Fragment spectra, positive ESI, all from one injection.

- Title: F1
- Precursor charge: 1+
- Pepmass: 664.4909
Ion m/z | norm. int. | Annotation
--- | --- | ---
55.0550 | 75 | C4H7+
57.0705 | 406 | C4H9+
67.0549 | 109 | C5H7+
69.0705 | 255 | C5H9+
71.0862 | 304 | C5H11+
72.0070 | 21 | 
81.0704 | 303 | C6H9+
83.0861 | 220 | C6H11+
85.1017 | 191 | C6H13+
95.0859 | 369 | C7H11+
97.1017 | 183 | C7H13+
109.1015 | 208 | C8H13+
111.1170 | 86 | C8H15+
112.9227 | 20 | 
123.1173 | 137 | C9H15+
125.1323 | 59 | C9H17+
137.1328 | 99 | C10H17+
207.2088 | 27 | 
217.8786 | 83 | 
217.9013 | 131 | 
217.9226 | 34 | 
217.9952 | 26 | 
268.2629 | 81 | 
299.2572 | 64 | 
523.4716 | 1000 | C33H63O4+ loss of C2H8NO4P
523.5612 | 46 | 
529.3986 | 22 | 
$$$$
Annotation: PE 30:0, C35H70NO8P, [M+H]+; phosphatidylethanolamine by its class-specific fragments. Sum composition; the individual chains are not resolved. tR 7.5 min.

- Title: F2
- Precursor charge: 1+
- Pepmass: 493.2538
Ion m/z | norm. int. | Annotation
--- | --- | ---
51.9942 | 44 | 
57.0344 | 49 | C3H5O+
57.0706 | 117 | C4H9+
69.0704 | 64 | C5H9+
71.0860 | 75 | C5H11+
71.9030 | 50 | 
83.0858 | 66 | C6H11+
95.0859 | 68 | C7H11+
115.0369 | 67 | C3H8NaO3+
176.9925 | 343 | C3H7NaO5P+
195.0029 | 1000 | C3H9NaO6P+
197.8084 | 47 | 
224.1241 | 86 | 
269.0380 | 88 | 
299.2584 | 553 | C18H35O3+ loss of C3H8NaO6P
401.2047 | 114 | 
459.8344 | 50 | 
493.2536 | 332 | precursor
$$$$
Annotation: [M+Na]+ of LPG 15:0, C21H43O9P. tR 7.6 min.

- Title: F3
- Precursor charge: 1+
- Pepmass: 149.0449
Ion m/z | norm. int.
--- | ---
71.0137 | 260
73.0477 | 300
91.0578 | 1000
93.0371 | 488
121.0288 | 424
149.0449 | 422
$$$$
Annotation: No confident match or formula. tR 8.2 min.

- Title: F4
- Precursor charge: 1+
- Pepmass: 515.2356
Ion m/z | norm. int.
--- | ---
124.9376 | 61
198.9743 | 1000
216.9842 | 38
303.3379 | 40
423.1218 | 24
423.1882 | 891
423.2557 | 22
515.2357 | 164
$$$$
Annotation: Unknown. tR 8.1 min.

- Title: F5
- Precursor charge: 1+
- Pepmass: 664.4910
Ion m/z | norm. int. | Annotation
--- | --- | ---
55.0549 | 78 | C4H7+
57.0706 | 467 | C4H9+
67.0549 | 156 | C5H7+
69.0705 | 318 | C5H9+
71.0861 | 358 | C5H11+
81.0704 | 352 | C6H9+
83.0861 | 242 | C6H11+
85.1017 | 219 | C6H13+
95.0860 | 454 | C7H11+
97.1015 | 172 | C7H13+
109.1015 | 224 | C8H13+
111.1171 | 126 | C8H15+
123.1169 | 137 | C9H15+
125.1326 | 61 | C9H17+
137.1325 | 94 | C10H17+
151.1484 | 53 | C11H19+
207.2110 | 30 | 
225.2216 | 24 | 
268.2636 | 108 | C17H34NO+
299.2594 | 74 | C18H35O3+
523.4717 | 1000 | C33H63O4+ loss of C2H8NO4P
$$$$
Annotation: PE 30:0, C35H70NO8P, [M+H]+; phosphatidylethanolamine by its class-specific fragments. Sum composition; the individual chains are not resolved. tR 7.4 min.

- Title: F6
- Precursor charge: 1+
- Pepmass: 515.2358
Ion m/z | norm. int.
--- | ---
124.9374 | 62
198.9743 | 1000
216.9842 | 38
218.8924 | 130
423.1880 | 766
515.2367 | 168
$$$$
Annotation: Not annotated. tR 8.2 min.

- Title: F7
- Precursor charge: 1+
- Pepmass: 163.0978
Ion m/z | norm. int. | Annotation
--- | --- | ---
54.0345 | 1000 | C3H4N+ loss of C5H7N3
81.0453 | 521 | C4H5N2+ loss of C4H6N2
82.0531 | 121 | 
95.0609 | 60 | C5H7N2+ loss of C3H4N2
108.0820 | 53 | 
122.0717 | 307 | C6H8N3+ loss of C2H3N
128.0016 | 59 | 
135.1501 | 55 | 
136.0865 | 57 | C7H10N3+ loss of HCN
163.0983 | 168 | precursor
$$$$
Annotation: The ion is C8H11N4+. tR 7.7 min.

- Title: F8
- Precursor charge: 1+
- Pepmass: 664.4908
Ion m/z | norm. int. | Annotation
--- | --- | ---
55.0548 | 120 | C4H7+
57.0706 | 542 | C4H9+
67.0549 | 202 | C5H7+
69.0705 | 356 | C5H9+
71.0861 | 437 | C5H11+
81.0704 | 464 | C6H9+
83.0860 | 255 | C6H11+
85.1017 | 235 | C6H13+
95.0860 | 502 | C7H11+
97.1016 | 191 | C7H13+
109.1015 | 276 | C8H13+
111.1169 | 136 | C8H15+
123.1171 | 170 | C9H15+
125.1328 | 66 | C9H17+
137.1324 | 99 | C10H17+
151.1480 | 41 | C11H19+
207.2103 | 31 | 
225.2212 | 36 | 
268.2630 | 138 | C17H34NO+
299.2568 | 73 | 
301.9417 | 20 | 
385.9404 | 21 | 
523.4719 | 1000 | C33H63O4+ loss of C2H8NO4P
646.9957 | 23 | 
$$$$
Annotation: Lipid: PE 30:0 (C35H70NO8P, [M+H]+). tR 7.5 min.

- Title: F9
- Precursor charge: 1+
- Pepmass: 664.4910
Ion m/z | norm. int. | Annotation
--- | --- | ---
55.0550 | 61 | C4H7+
57.0706 | 401 | C4H9+
67.0548 | 96 | C5H7+
69.0705 | 235 | C5H9+
71.0860 | 263 | C5H11+
81.0703 | 350 | C6H9+
83.0860 | 155 | C6H11+
85.1018 | 204 | C6H13+
95.0861 | 291 | C7H11+
97.1015 | 119 | C7H13+
109.1017 | 202 | C8H13+
111.1171 | 80 | C8H15+
123.1169 | 132 | C9H15+
137.1328 | 98 | C10H17+
224.1264 | 64 | 
268.2630 | 84 | C17H34NO+
299.2567 | 71 | 
379.7651 | 54 | 
510.6123 | 57 | 
523.4733 | 1000 | C33H63O4+ loss of C2H8NO4P
$$$$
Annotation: phosphatidylethanolamine; PE 30:0; C35H70NO8P; [M+H]+. tR 7.8 min.

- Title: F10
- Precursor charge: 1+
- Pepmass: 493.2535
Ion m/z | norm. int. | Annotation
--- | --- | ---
57.0704 | 150 | C4H9+
63.0219 | 43 | 
65.9905 | 40 | 
69.0703 | 68 | C5H9+
71.0860 | 115 | C5H11+
81.0702 | 78 | C6H9+
83.0861 | 53 | C6H11+
85.1013 | 88 | C6H13+
95.0858 | 89 | C7H11+
108.0058 | 46 | 
176.9922 | 310 | C3H7NaO5P+
195.0027 | 1000 | C3H9NaO6P+
240.1723 | 47 | 
299.2575 | 601 | C18H35O3+ loss of C3H8NaO6P
303.3352 | 50 | 
401.2043 | 122 | 
401.9951 | 58 | 
437.1176 | 51 | 
459.1683 | 47 | 
493.2519 | 336 | precursor
$$$$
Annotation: [M+Na]+ of LPG 15:0, C21H43O9P. tR 7.4 min.

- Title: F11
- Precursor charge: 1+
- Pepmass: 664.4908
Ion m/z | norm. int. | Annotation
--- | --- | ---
55.0550 | 59 | C4H7+
57.0706 | 351 | C4H9+
60.9007 | 46 | 
67.0549 | 114 | C5H7+
69.0705 | 278 | C5H9+
71.0861 | 290 | C5H11+
81.0704 | 325 | C6H9+
83.0859 | 216 | C6H11+
85.1017 | 259 | C6H13+
95.0861 | 446 | C7H11+
97.0580 | 58 | 
97.1013 | 163 | C7H13+
109.1013 | 180 | C8H13+
111.1171 | 163 | C8H15+
123.1169 | 169 | C9H15+
125.1325 | 69 | C9H17+
137.1326 | 71 | C10H17+
268.2636 | 106 | C17H34NO+
303.3069 | 65 | 
303.3417 | 111 | 
523.4731 | 1000 | C33H63O4+ loss of C2H8NO4P
656.8468 | 58 | 
$$$$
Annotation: Fragments are those of a phosphatidylethanolamine. Mass fits PE 30:0, C35H70NO8P, as [M+H]+. Sum composition; the individual chains are not resolved. tR 8.1 min.

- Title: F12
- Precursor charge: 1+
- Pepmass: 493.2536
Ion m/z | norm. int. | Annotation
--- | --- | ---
57.0343 | 60 | C3H5O+
57.0706 | 227 | C4H9+
67.0549 | 32 | 
69.0704 | 68 | C5H9+
71.0861 | 182 | C5H11+
81.0703 | 101 | C6H9+
83.0858 | 51 | C6H11+
85.1015 | 109 | C6H13+
95.0860 | 106 | C7H11+
97.1019 | 35 | 
109.1012 | 51 | C8H13+
120.9663 | 28 | 
137.1330 | 30 | 
176.9924 | 455 | C3H7NaO5P+
195.0030 | 1000 | C3H9NaO6P+
195.0234 | 49 | 
205.0848 | 27 | 
269.0396 | 70 | C6H15NaO8P+
299.2581 | 638 | C18H35O3+ loss of C3H8NaO6P
303.3160 | 52 | 
347.0293 | 26 | 
401.2059 | 108 | C18H35NaO6P+ loss of C3H8O3
419.2123 | 26 | 
475.2454 | 37 | 
493.2534 | 287 | precursor
$$$$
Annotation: [M+Na]+ of LPG 15:0, C21H43O9P. tR 8.1 min.

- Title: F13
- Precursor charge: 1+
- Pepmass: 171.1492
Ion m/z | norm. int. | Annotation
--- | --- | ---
55.0549 | 116 | C4H7+ loss of C5H12N2O
72.0450 | 834 | C3H6NO+ loss of C6H13N
83.0859 | 239 | C6H11+ loss of C3H8N2O
84.0623 | 53 | 
89.0714 | 917 | C3H9N2O+ loss of C6H10
100.1125 | 1000 | C6H14N+ loss of C3H5NO
146.8657 | 65 | 
171.1489 | 925 | precursor
$$$$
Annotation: Ion C9H19N2O+, likely [M+H]+ of C9H18N2O; structure open. tR 7.3 min.

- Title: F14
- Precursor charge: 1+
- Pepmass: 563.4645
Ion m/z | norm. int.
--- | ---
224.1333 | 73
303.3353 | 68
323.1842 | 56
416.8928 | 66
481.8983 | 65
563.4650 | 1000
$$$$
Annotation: Not annotated. tR 8.0 min.

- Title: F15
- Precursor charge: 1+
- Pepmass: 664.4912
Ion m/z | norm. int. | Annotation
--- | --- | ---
55.0550 | 68 | C4H7+
57.0706 | 530 | C4H9+
67.0549 | 156 | C5H7+
69.0705 | 319 | C5H9+
71.0861 | 357 | C5H11+
81.0704 | 336 | C6H9+
83.0860 | 236 | C6H11+
85.1016 | 285 | C6H13+
93.1304 | 34 | 
95.0860 | 484 | C7H11+
97.1017 | 181 | C7H13+
109.1015 | 240 | C8H13+
111.1171 | 147 | C8H15+
123.1173 | 143 | C9H15+
125.1330 | 68 | C9H17+
137.1326 | 87 | C10H17+
224.1245 | 53 | 
225.2210 | 43 | C15H29O+
268.2635 | 128 | C17H34NO+
299.2573 | 66 | 
322.7611 | 35 | 
513.4102 | 40 | 
523.4728 | 1000 | C33H63O4+ loss of C2H8NO4P
$$$$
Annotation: phosphatidylethanolamine; PE 30:0; C35H70NO8P; [M+H]+. tR 7.6 min.

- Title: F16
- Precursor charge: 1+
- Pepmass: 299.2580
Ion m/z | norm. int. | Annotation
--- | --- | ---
55.0550 | 96 | C4H7+
57.0342 | 311 | C3H5O+
57.0706 | 877 | C4H9+
67.0549 | 136 | C5H7+
69.0706 | 276 | C5H9+
71.0862 | 646 | C5H11+
81.0705 | 306 | C6H9+
83.0861 | 174 | C6H11+
85.1018 | 326 | C6H13+
89.0602 | 26 | 
95.0860 | 355 | C7H11+
97.1017 | 125 | C7H13+
99.1173 | 25 | 
109.1015 | 204 | C8H13+ loss of C10H22O3
111.1169 | 69 | C8H15+ loss of C10H20O3
123.1172 | 95 | C9H15+ loss of C9H20O3
125.1324 | 32 | 
137.1332 | 34 | 
224.1251 | 28 | 
243.2318 | 45 | C15H31O2+ loss of C3H4O
299.2581 | 1000 | precursor
$$$$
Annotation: The ion is C18H35O3+. Likely class: Glycerolipids. Co-elutes with F12, which gives this ion as a fragment: possibly formed in the source. tR 8.2 min.

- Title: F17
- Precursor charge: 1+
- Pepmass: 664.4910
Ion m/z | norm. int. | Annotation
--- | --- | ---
55.0550 | 90 | C4H7+
57.0705 | 456 | C4H9+
67.0033 | 42 | H3O4+
67.0548 | 95 | C5H7+
69.0705 | 256 | C5H9+
71.0862 | 320 | C5H11+
81.0705 | 378 | C6H9+
83.0861 | 226 | C6H11+
85.1018 | 252 | C6H13+
95.0860 | 420 | C7H11+
97.1014 | 201 | C7H13+
109.1014 | 178 | C8H13+
111.1171 | 122 | C8H15+
123.1170 | 120 | C9H15+
137.1323 | 124 | C10H17+
268.2636 | 59 | C17H34NO+
303.3430 | 126 | 
353.2202 | 49 | 
430.1387 | 54 | 
523.4720 | 1000 | C33H63O4+ loss of C2H8NO4P
$$$$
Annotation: Level 3: PE 30:0 | C35H70NO8P | [M+H]+. Only the total of carbons and double bonds is known. tR 7.7 min.

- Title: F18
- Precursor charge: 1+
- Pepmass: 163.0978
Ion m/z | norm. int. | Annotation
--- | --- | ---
54.0345 | 1000 | C3H4N+ loss of C5H7N3
57.0284 | 33 | 
81.0453 | 570 | C4H5N2+ loss of C4H6N2
82.0529 | 79 | 
95.0608 | 48 | C5H7N2+ loss of C3H4N2
122.0715 | 351 | C6H8N3+ loss of C2H3N
123.0788 | 82 | 
136.0863 | 58 | C7H10N3+ loss of HCN
140.0815 | 72 | 
163.0980 | 246 | precursor
$$$$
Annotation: The ion is C8H11N4+. tR 7.9 min.

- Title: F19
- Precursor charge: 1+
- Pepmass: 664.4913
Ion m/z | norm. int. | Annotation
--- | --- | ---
53.9371 | 28 | 
55.0549 | 80 | C4H7+
57.0706 | 538 | C4H9+
67.0550 | 177 | C5H7+
69.0705 | 337 | C5H9+
71.0862 | 425 | C5H11+
81.0705 | 433 | C6H9+
83.0861 | 240 | C6H11+
85.1018 | 259 | C6H13+
95.0860 | 504 | C7H11+
97.1018 | 210 | C7H13+
109.1016 | 327 | C8H13+
111.1170 | 159 | C8H15+
119.1596 | 30 | 
123.1170 | 167 | C9H15+
125.1323 | 69 | C9H17+
137.1326 | 106 | C10H17+
151.1481 | 40 | 
207.2107 | 43 | C15H27+
217.7837 | 31 | 
219.0520 | 205 | 
268.2632 | 161 | C17H34NO+
299.2568 | 101 | 
308.0459 | 29 | 
519.3659 | 30 | 
523.4724 | 1000 | C33H63O4+ loss of C2H8NO4P
523.5610 | 60 | 
$$$$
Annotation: Fragments are those of a phosphatidylethanolamine. Mass fits PE 30:0, C35H70NO8P, as [M+H]+. Only the total of carbons and double bonds is known. tR 8.2 min.

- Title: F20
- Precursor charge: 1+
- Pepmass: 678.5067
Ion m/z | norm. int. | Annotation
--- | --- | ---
55.0550 | 63 | C4H7+
57.0706 | 421 | C4H9+
67.0549 | 137 | C5H7+
69.0706 | 184 | C5H9+
71.0862 | 329 | C5H11+
81.0705 | 334 | C6H9+
83.0861 | 229 | C6H11+
85.1017 | 198 | C6H13+
95.0860 | 392 | C7H11+
97.1016 | 137 | C7H13+
109.1015 | 231 | C8H13+
111.1172 | 89 | C8H15+
123.1171 | 136 | C9H15+
125.1325 | 46 | C9H17+
137.1329 | 76 | C10H17+
151.1480 | 34 | 
207.2105 | 20 | 
225.2209 | 20 | 
239.2364 | 40 | 
268.2636 | 76 | C17H34NO+
282.2794 | 22 | 
299.2566 | 33 | 
313.2723 | 25 | 
537.3907 | 22 | 
537.4877 | 1000 | C34H65O4+ loss of C2H8NO4P
537.5837 | 29 | 
$$$$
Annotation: Fragments are those of a phosphatidylethanolamine. Mass fits PE 31:0, C36H72NO8P, as [M+H]+. tR 8.2 min.

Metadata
Listed for the study as a whole: Botrytis cinerea, Bacillus subtilis
MS platform: Q Exactive HF
Study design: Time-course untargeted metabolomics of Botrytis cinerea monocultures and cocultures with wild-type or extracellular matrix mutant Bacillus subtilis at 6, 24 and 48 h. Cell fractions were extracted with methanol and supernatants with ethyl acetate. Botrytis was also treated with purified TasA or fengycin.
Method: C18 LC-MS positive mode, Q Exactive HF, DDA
Title: Botrytis-Bacillus - Interaction
Keywords: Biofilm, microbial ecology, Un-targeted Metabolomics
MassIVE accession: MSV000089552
